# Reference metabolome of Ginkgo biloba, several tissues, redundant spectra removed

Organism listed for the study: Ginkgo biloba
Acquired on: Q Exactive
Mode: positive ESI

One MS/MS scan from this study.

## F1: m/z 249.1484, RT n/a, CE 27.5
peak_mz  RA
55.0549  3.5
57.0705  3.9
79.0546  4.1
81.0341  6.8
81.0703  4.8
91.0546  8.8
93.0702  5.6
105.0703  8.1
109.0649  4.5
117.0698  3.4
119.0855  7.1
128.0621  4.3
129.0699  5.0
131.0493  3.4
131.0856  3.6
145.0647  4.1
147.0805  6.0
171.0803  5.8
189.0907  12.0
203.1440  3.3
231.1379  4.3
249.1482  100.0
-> Fragment formulas: 189.0907 C12H13O2+, 119.0855 C9H11+, 105.0703 C8H9+, 91.0546 C7H7+. C15H21O3+; most likely C15H20O3 as [M+H]+. No structure assigned.
